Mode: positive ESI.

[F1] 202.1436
86.0964 999 C5H12N+
72.0810 897 C4H10N+
118.0862 566 C5H12NO2+
132.1020 456 C6H14NO2+
57.0703 212 C4H9+
85.0648 192 C5H9O+
156.1381 130 C9H18NO+
71.0493 106 C4H7O+
126.0550 92
87.0996 57
Result: Ion C10H20NO3+, likely [M+H]+ of C10H19NO3; structure open. Eluted at 2.9 min.

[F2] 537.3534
129.0660 999 C5H9N2O2+
147.0766 988 C5H11N2O3+
130.0501 974 C5H8NO3+
84.0445 260 C4H6NO+
337.2523 209
83.0605 179 C4H7N2+
101.0709 159 C4H9N2O+
501.3303 154 C29H45N2O5+
84.0808 128 C5H10N+
86.0964 103
Result: Gln-CA, C29H48N2O7, [M+H]+, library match (level 2). SMILES CC(CCC(=O)NC(CCC(N)=O)C(=O)O)C1CCC2C3C(O)CC4CC(O)CCC4(C)C3CC(O)C12C The spectrum does not separate it from Gln-aMCA (CC(CCC(=O)NC(CCC(N)=O)C(=O)O)C1CCC2C3C(O)C(O)C4CC(O)CCC4(C)C3CCC12C). Eluted at 3.3 min.

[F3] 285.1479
107.0492 999 C7H7O+
133.0650 340 C9H9O+
147.0806 214 C10H11O+
159.0805 201 C11H11O+
121.0650 115 C8H9O+
241.1949 97
239.1796 82
108.0537 79
267.1375 70 C18H19O2+
95.0855 59 C7H11+
Result: Composition C18H21O3+; not identified further. Eluted at 3.2 min.

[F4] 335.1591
257.1281 999 C15H17N2O2+
285.1227 860 C16H17N2O3+
303.1331 625 C16H19N2O4+
210.1127 216 C11H16NO3+
258.1314 200
286.1259 171
304.1366 141
243.1127 129 C14H15N2O2+
111.0805 127 C7H11O+
229.1338 101 C14H17N2O+
Result: Ion C17H23N2O5+, likely [M+H]+ of C17H22N2O5; structure open. Eluted at 3.1 min.

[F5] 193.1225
147.1169 999 C11H15+
175.1116 760 C12H15O+
193.1224 594 precursor
157.1012 513 C12H13+
119.0855 343 C9H11+
105.0699 322 C8H9+
91.0542 287 C7H7+
133.1013 285 C10H13+
135.0440 246 C8H7O2+
81.0699 239 C6H9+
Result: Composition C12H17O2+; not identified further. May be an in-source fragment. Eluted at 2.9 min.

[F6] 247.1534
229.1431 999 C12H21O4+
147.1168 748 C11H15+
165.1273 350 C11H17O+
175.1117 195 C12H15O+
81.0699 155 C6H9+
230.1465 154
193.1224 148 C12H17O2+
123.1168 140 C9H15+
157.1011 135 C12H13+
105.0699 115 C8H9+
Result: Ion C12H23O5+, likely [M+H]+ of C12H22O5; structure open. Eluted at 2.9 min.
Structure candidates for C12H22O5 [M+H]+, most likely first: 3-hydroxydodecanedioic acid, O=C(O)CCCCCCCCC(O)CC(=O)O: 0.43; 6-hydroxydodecanedioic acid, O=C(O)CCCCCC(O)CCCCC(=O)O: 0.08; 5-hydroxydodecanedioic acid, O=C(O)CCCCCCC(O)CCCC(=O)O: 0.05; other: 0.44

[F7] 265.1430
219.1379 999 C14H19O2+
173.1325 341 C13H17+
247.1366 221
220.1414 182
201.1277 181 C14H17O+
195.1171 176
131.0857 162 C10H11+
145.1013 153 C11H13+
95.0855 134 C7H11+
133.1030 127
Result: Ion C15H21O4+, likely [M+H]+ of C15H20O4; structure open. Eluted at 2.9 min.
Structure candidates for C15H20O4 [M+H]+, most likely first: C=C1C(=O)OCC1CC=C(C)CC1CC(C)C(=O)O1: 0.22; coriolopsin B, CC1(C)CC2=C(C(=O)O)C3CCC(C)(OC3=O)C2C1: 0.03; other: 0.75

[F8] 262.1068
216.1020 999 C13H14NO2+
217.1053 169
91.0542 105 C7H7+
156.0809 49 C11H10N+
174.0914 46 C11H12NO+
198.0916 41 C13H12NO+
173.0836 37
170.0990 21
117.0714 21
Result: Ion C14H16NO4+, likely [M+H]+ of C14H15NO4; structure open. Eluted at 3.0 min.

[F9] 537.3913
84.0808 999 C5H10N+
129.1023 795 C6H13N2O+
537.3904 682 precursor
130.0864 588 C6H12NO2+
147.1128 465 C6H15N2O2+
501.3693 180 C30H49N2O4+
519.3801 134 C30H51N2O5+
148.0039 95
86.0965 74 C5H12N+
337.2521 72
Result: Ion C30H53N2O6+, likely [M+H]+ of C30H52N2O6; structure open. Eluted at 3.1 min.
Structure candidates for C30H52N2O6 [M+H]+, most likely first: Lys-bMCA, CC(CCC(=O)NC(CCCCN)C(=O)O)C1CCC2C3C(O)C(O)C4CC(O)CCC4(C)C3CCC12C (in silico): 0.07; Lys-CA, CC(CCC(=O)NC(CCCCN)C(=O)O)C1CCC2C3C(O)CC4CC(O)CCC4(C)C3CC(O)C12C: 0.05; other: 0.88

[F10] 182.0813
164.0704 999 C9H10NO2+
136.0759 856 C8H10NO+
165.0742 108
137.0793 86
113.9637 72
131.9743 36
138.0914 22
140.0708 22
Result: Composition C9H12NO3+; not identified further. Eluted at 2.6 min.

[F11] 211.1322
147.1168 999 C11H15+
81.0700 519 C6H9+
119.0856 347 C9H11+
105.0699 315 C8H9+
123.1168 311 C9H15+
157.1011 284 C12H13+
175.1117 257 C12H15O+
91.0541 241 C7H7+
165.1273 229 C11H17O+
121.1012 217 C9H13+
Result: Composition C12H19O3+; not identified further. May be an in-source fragment. Eluted at 2.9 min.

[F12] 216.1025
216.1020 999 precursor
91.0542 610 C7H7+
156.0808 200 C11H10N+
173.0834 171 C11H11NO+•
174.0913 167 C11H12NO+
198.0916 143 C13H12NO+
117.0701 97 C9H9+
172.0755 88 C11H10NO+
155.0725 76 C11H9N+•
170.0963 73 C12H12N+
Result: Composition C13H14NO2+; not identified further. Eluted at 3.0 min.

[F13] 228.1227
182.1177 999 C10H16NO2+
126.0551 200 C6H8NO2+
114.0550 167 C5H8NO2+
183.1212 135
140.0708 52 C7H10NO2+
70.0654 27
69.0701 26
Result: Ion C11H18NO4+, likely [M+H]+ of C11H17NO4; structure open. Eluted at 2.8 min.
Structure candidates for C11H17NO4 [M+H]+, most likely first: 2-(2,6-dioxopiperidin-1-yl)-4-methylpentanoic acid, CC(C)CC(C(=O)O)N1C(=O)CCCC1=O: 0.15; 2-(2,6-dioxopiperidin-1-yl)-3-methylpentanoic acid, CCC(C)C(C(=O)O)N1C(=O)CCCC1=O: 0.14; 2-(2,6-dioxopiperidin-1-yl)hexanoic acid, CCCCC(C(=O)O)N1C(=O)CCCC1=O: 0.08; other: 0.63

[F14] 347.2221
329.2098 999 C21H29O3+
311.1991 774 C21H27O2+
159.1167 517 C12H15+
283.1686 413
145.1012 340 C11H13+
347.2204 294 precursor
330.2130 293
107.0870 288
147.1169 285 C11H15+
265.1948 271 C20H25+
Result: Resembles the [M+H]+ spectrum of Digitoxigenin (CC12CCC(O)CC1CCC1C2CCC2(C)C(C3=CC(=O)OC3)CCC12O, m/z 375.2530); the precursor differs by -C2H4. (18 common, 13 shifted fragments) Likely C21H30O4, observed as [M+H]+. The scaffold is a hypothesis. Eluted at 2.9 min.

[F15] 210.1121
124.0758 999 C7H10NO+
210.1125 343 precursor
164.1069 223 C10H14NO+
192.1017 151 C11H14NO2+
125.0787 83
147.1169 82
138.0915 82 C8H12NO+
165.0909 76 C10H13O2+
123.0806 65 C8H11O+
95.0853 58 C7H11+
Result: Ion C11H16NO3+, likely [M+H]+ of C11H15NO3; structure open. Eluted at 2.7 min.

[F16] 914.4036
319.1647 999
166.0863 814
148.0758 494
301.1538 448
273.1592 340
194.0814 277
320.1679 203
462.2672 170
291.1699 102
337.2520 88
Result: No confident match or formula. Eluted at 3.1 min.

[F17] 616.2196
148.0039 999
536.2656 599 C26H43NNaO7S+
411.2503 584 C24H36NaO4+
393.2397 494
537.2689 182
412.2540 162
518.2548 149 C26H41NNaO6S+
394.2429 135
500.2437 69
86.0964 69 C5H12N+
Result: Ion C26H43NNaO10S2+, likely [M+Na]+ of C26H43NO10S2; structure open. Class: Steroids and steroid derivatives. Eluted at 2.9 min.
Structure candidates for C26H43NO10S2 [M+Na]+, most likely first: CC(CCC(=O)NCCS(=O)(=O)O)C1CCC2C3C(=O)CC4CC(OS(=O)(=O)O)CCC4(C)C3CC(O)C12C (in silico): 0.07; CC(CCC(=O)NCCS(=O)(=O)O)C1CCC2C3C(OS(=O)(=O)O)CC4CC(=O)CCC4(C)C3CC(O)C12C (in silico): 0.04; other: 0.89

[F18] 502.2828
126.0220 999 C2H8NO3S+
323.2361 269 C23H31O+
466.2622 157 C25H40NO5S+
86.0964 141 C5H12N+
281.2302 140 C18H33S+
341.2474 111 C23H33O2+
159.1166 109 C12H15+
448.2515 103 C25H38NO4S+
161.1323 102 C12H17+
70.0654 94 C4H8N+
Result: Ion C25H44NO7S+, likely [M+H]+ of C25H43NO7S; structure open. Eluted at 2.9 min.
Structure candidates for C25H43NO7S [M+H]+, most likely first: CC(CC(=O)NCCS(=O)(=O)O)C1CCC2C3C(O)C(O)C4CC(O)CCC4(C)C3CCC12C (in silico): 0.13; CC(CC(=O)NCCS(=O)(=O)O)C1CCC2C3C(O)CC4CC(O)CCC4(C)C3CC(O)C12C: 0.06; CC12CCC(O)CC1CC(O)C1C2CCC2(C)C(C(CO)CC(=O)NCCS(=O)(=O)O)CCC12 (in silico): 0.03; other: 0.78

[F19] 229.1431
147.1169 999 C11H15+
229.1431 899 precursor
165.1273 424 C11H17O+
81.0700 253 C6H9+
175.1117 228 C12H15O+
123.1168 207 C9H15+
157.1010 175 C12H13+
105.0699 167 C8H9+
119.0856 157 C9H11+
148.1202 151
Result: Composition C12H21O4+; not identified further. Eluted at 2.9 min.

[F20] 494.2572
209.1326 999 C16H17+
126.0220 551 C2H8NO3S+
333.2205 312 C24H29O+
351.2314 221 C24H31O2+
210.1361 211
86.0965 207 C5H12N+
70.0654 191 C4H8N+
476.2469 188 C26H38NO5S+
72.0810 162 C4H10N+
120.0808 146 C8H10N+
Result: Composition C26H40NO6S+; not identified further. Eluted at 2.8 min.

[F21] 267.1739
267.1738 999 precursor
173.0961 360 C12H13O+
143.0855 320 C11H11+
211.1116 239 C15H15O+
187.1118 187 C13H15O+
197.0962 128 C14H13O+
95.0855 122 C7H11+
133.1013 112 C10H13+
209.1324 110 C16H17+
161.0960 94 C11H13O+
Result: Composition C19H23O+; not identified further. Eluted at 2.8 min.

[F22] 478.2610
126.0220 999 C2H8NO3S+
335.2361 480 C24H31O+
208.0638 348 C7H14NO4S+
478.2622 243 precursor
353.2469 164 C24H33O2+
336.2393 153
460.2517 139 C26H38NO4S+
227.1430 132 C16H19O+
317.2255 129 C24H29+
86.0964 123 C5H12N+
Result: Composition C26H40NO5S+; not identified further. Class: Steroids and steroid derivatives. May be an in-source fragment. Eluted at 2.9 min.

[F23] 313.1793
267.1739 999 C19H23O+
211.1119 401 C15H15O+
268.1773 245
123.0442 176 C7H7O2+
173.0963 121 C12H13O+
209.1327 119 C16H17+
313.1796 110 precursor
147.0806 102 C10H11O+
187.1120 99 C13H15O+
249.1636 91 C19H21+
Result: Composition C20H25O3+; not identified further. Eluted at 3.3 min.

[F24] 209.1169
111.0442 999 C6H7O2+
83.0493 576 C5H7O+
163.1116 409 C11H15O+
111.0805 384 C7H11O+
153.1274 350 C10H17O+
135.1169 284 C10H15+
93.0699 271 C7H9+
67.0546 270 C5H7+
145.1014 217 C11H13+
191.1069 215 C12H15O2+
Result: Composition C12H17O3+; not identified further. Eluted at 3.0 min.

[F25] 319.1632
166.0863 999 C9H12NO2+
148.0758 916 C9H10NO+
194.0815 540 C10H12NO3+
273.1592 238 C16H21N2O2+
126.0221 166
301.1535 130 C17H21N2O3+
167.0899 105
149.0797 96
124.0759 69 C7H10NO+
195.0853 66
Result: Ion C17H23N2O4+, likely [M+H]+ of C17H22N2O4; structure open. Eluted at 3.0 min.

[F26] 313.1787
313.1786 999 precursor
249.1632 335 C19H21+
126.0913 210
252.1503 195 C18H20O+•
119.0855 186 C9H11+
209.1324 147 C16H17+
267.1736 147 C19H23O+
234.1398 141 C18H18+•
295.1682 125 C20H23O2+
207.1168 119 C16H15+
Result: Composition C20H25O3+; not identified further. Eluted at 2.9 min.

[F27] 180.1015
180.1019 999 precursor
126.0551 274 C6H8NO2+
164.0705 184 C9H10NO2+
136.0759 159 C8H10NO+
138.0916 146 C8H12NO+
120.0809 121 C8H10N+
114.0551 87 C5H8NO2+
140.0708 84 C7H10NO2+
168.0367 65
121.0891 64 C8H11N+•
Result: Composition C10H14NO2+; not identified further. May be an in-source fragment. Eluted at 2.8 min.

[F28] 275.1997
95.0855 999 C7H11+
121.1013 884 C9H13+
107.0856 399 C8H11+
229.1949 345 C17H25+
231.1743 330 C16H23O+
109.1013 279 C8H13+
81.0700 255 C6H9+
123.0806 255 C8H11O+
147.0805 226 C10H11O+
229.1592 197 C16H21O+
Result: Composition C18H27O2+; not identified further. Eluted at 3.2 min.

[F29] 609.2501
209.1325 999
476.2466 386
126.0220 381 C2H8NO3S+
333.2206 300
351.2316 285
478.2616 266 C22H40NO10+
335.2361 234
512.2683 230 C26H42NO7S+
494.2574 223 C23H44NO6S2+
210.1358 167
Result: Ion C26H45N2O10S2+, likely [M+NH4]+ of C26H41NO10S2; structure open. Eluted at 2.8 min.

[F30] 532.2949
126.0220 999 C2H8NO3S+
335.2361 498 C24H31O+
208.0639 330 C7H14NO4S+
478.2623 292 C26H40NO5S+
353.2471 218 C24H33O2+
460.2518 206 C26H38NO4S+
255.2102 185 C19H27+
336.2393 169
196.0276 162 C5H10NO5S+
253.1983 160 C16H29S+
Result: Ion C26H46NO8S+, likely [M+H]+ of C26H45NO8S; structure open. Eluted at 2.8 min.
Structure candidates for C26H45NO8S [M+H]+, most likely first: CC(CCC(=O)NCCS(=O)(=O)O)C1CCC2(O)C3C(O)CC4CC(O)CC(O)C4(C)C3CCC12C: 0.04; CC(CCC(=O)NCCS(=O)(=O)O)C1CCC2C3C(O)C(O)C4CC(O)CCC4(C)C3CC(O)C12C (in silico): 0.03; CC(CCC(=O)NCCS(=O)(=O)O)C1C(O)CC2C3C(O)C(O)C4CC(O)CCC4(C)C3CCC21C (in silico): 0.03; other: 0.90

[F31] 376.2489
208.1334 999 C12H18NO2+
376.2484 919 precursor
330.2422 361 C21H32NO2+
209.1365 143
86.0965 114 C5H12N+
331.2454 98
70.0654 89 C4H8N+
126.0222 87
115.0753 73 C6H11O2+
107.0856 70 C8H11+
Result: Tentative composition C22H34NO4+. Eluted at 3.2 min.

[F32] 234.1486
216.1382 999 C14H18NO+
201.1150 764 C13H15NO+•
217.1415 192
234.1484 145 precursor
202.1184 121
133.1012 101 C10H13+
187.1482 80
188.1071 78 C12H14NO+
151.1117 62 C10H15O+
180.0801 54
Result: Composition C14H20NO2+; not identified further. Eluted at 2.8 min.

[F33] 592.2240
209.1325 999 C16H17+
126.0220 320 C2H8NO3S+
333.2206 216 C24H29O+
351.2315 184 C24H31O2+
210.1358 182
476.2465 171 C22H38NO10+
227.1429 90 C16H19O+
335.2359 86 C24H31O+
478.2615 83 C22H40NO10+
315.2100 72 C24H27+
Result: Composition C26H42NO10S2+; not identified further. Eluted at 2.8 min.

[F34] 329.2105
107.0855 999 C8H11+
149.1324 829 C11H17+
329.2147 794 precursor
205.1587 761 C14H21O+
121.1012 618 C9H13+
311.1989 562 C21H27O2+
145.1012 515 C11H13+
95.0854 511 C7H11+
147.1169 456 C11H15+
109.1012 442 C8H13+
Result: Level 4: C21H29O3+. Eluted at 3.0 min.

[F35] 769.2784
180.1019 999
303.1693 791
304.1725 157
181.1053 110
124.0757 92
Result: Not annotated. Eluted at 2.8 min.

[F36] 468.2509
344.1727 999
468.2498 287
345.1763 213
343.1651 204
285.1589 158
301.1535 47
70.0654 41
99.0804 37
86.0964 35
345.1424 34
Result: Unknown. Eluted at 3.2 min.

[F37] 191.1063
163.1117 999 C11H15O+
191.1067 935 precursor
145.1013 462 C11H13+
173.0963 416 C12H13O+
131.0858 262 C10H11+
147.1170 260 C11H15+
121.1012 243 C9H13+
107.0856 214 C8H11+
93.0698 203 C7H9+
135.1169 190 C10H15+
Result: Composition C12H15O2+; not identified further. Eluted at 3.1 min.

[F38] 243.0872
243.0872 999 precursor
172.0868 175 C10H10N3+
216.0766 159 C11H10N3O2+
86.0964 48
200.0820 36 C11H10N3O+
217.0800 20
173.0906 19
198.0662 19 C11H8N3O+
218.0929 13
174.1028 12
Result: Level 2: lumichrome | C12H10N4O2 | [M+H]+ | Cc1cc2nc3[nH]c(=O)[nH]c(=O)c3nc2cc1C. Eluted at 2.8 min.

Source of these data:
Species: Mus musculus
Instrument: Q Exactive
Time: age 13 weeks
Health: healthy
Genotype: Ldlr knockout
Material: feces
Medium: high-fat diet
Method: RPLC positive mode Q Exactive
Treatment: air (control)
Title: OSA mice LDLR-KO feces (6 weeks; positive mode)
